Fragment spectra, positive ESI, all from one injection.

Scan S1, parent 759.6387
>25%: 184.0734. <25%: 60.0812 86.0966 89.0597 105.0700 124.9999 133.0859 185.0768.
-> Lipid: SM 38:1;O2 (C43H87N2O6P, [M+H]+). Only the total of carbons and double bonds is known. tR 5.4 min.
Peak assignments: 86.0966 C5H12N+; 105.0700 C8H9+; 124.9999 C2H6O4P+; 184.0734 C5H15NO4P+

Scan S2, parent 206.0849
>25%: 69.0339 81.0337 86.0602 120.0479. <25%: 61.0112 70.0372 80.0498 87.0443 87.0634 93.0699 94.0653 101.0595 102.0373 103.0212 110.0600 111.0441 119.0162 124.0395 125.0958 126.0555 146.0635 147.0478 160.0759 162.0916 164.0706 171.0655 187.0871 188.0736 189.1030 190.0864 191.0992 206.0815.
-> Likely formula C8H15NO3S ([M+H]+, ion C8H16NO3S+). (p = 0.84). tR 1.3 min.
Peak assignments: 69.0339 C4H5O+; 80.0498 C5H6N+; 81.0337 C5H5O+; 86.0602 C4H8NO+; 87.0443 C4H7O2+; 102.0373 C4H8NS+; 103.0212 C4H7OS+; 110.0600 C6H8NO+ loss of C2H8O2S; 111.0441 C6H7O2+ loss of C2H9NOS; 119.0162 C4H7O2S+ loss of C4H9NO; 120.0479 C4H10NOS+ loss of C4H6O2; 146.0635 C6H12NOS+ loss of C2H4O2; 147.0478 C6H11O2S+ loss of C2H5NO; 188.0736 C8H14NO2S+ loss of H2O

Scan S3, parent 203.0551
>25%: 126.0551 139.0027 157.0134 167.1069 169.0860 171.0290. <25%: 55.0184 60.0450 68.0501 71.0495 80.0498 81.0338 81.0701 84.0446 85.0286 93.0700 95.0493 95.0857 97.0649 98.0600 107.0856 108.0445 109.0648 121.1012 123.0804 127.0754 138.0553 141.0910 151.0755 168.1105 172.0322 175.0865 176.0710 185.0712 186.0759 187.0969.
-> Likely formula C8H10O6 ([M+H]+, ion C8H11O6+). (p = 0.92). tR 1.4 min.
Peak assignments: 55.0184 C3H3O+; 71.0495 C4H7O+; 81.0338 C5H5O+; 81.0701 C6H9+; 85.0286 C4H5O2+; 95.0493 C6H7O+; 97.0649 C6H9O+; 157.0134 C6H5O5+ loss of C2H6O; 171.0290 C7H7O5+ loss of CH4O

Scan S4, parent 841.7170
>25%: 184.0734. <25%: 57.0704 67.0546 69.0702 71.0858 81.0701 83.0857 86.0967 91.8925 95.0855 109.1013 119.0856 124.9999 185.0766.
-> Lipid: SM 44:2;O2 (C49H97N2O6P, [M+H]+). Only the total of carbons and double bonds is known. tR 6.8 min.
Peak assignments: 57.0704 C4H9+; 67.0546 C5H7+; 69.0702 C5H9+; 71.0858 C5H11+; 81.0701 C6H9+; 86.0967 C5H12N+; 95.0855 C7H11+; 109.1013 C8H13+; 119.0856 C9H11+; 124.9999 C2H6O4P+; 184.0734 C5H15NO4P+

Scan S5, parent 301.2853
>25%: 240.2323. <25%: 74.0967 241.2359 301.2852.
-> Composition C17H37N2O2+; not identified further. (p = 1.00). tR 4.1 min.
Chance of each structure for C17H36N2O2 [M+H]+: lauramidopropyl dimethylamine oxide, CCCCCCCCCCCC(=O)NCCC[N+](C)(C)[O-] 24%; other 76%
Peak assignments: 240.2323 C15H30NO+ loss of C2H7NO; 301.2852 C17H37N2O2+ precursor

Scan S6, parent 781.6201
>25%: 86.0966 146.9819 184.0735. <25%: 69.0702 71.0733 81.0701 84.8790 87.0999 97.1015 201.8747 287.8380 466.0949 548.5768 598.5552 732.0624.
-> Composition C43H87N2NaO6P+; not identified further. Another ion of the same compound would help confirm this. (p = 0.92). tR 6.1 min.
Peak assignments: 69.0702 C5H9+; 86.0966 C5H12N+; 146.9819 C2H5NaO4P+

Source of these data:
Organism or sample type: Homo sapiens
MS platform: Q Exactive
Study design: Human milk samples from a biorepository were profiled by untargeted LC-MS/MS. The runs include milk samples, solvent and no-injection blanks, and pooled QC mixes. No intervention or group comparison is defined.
Run details: material: human milk
MassIVE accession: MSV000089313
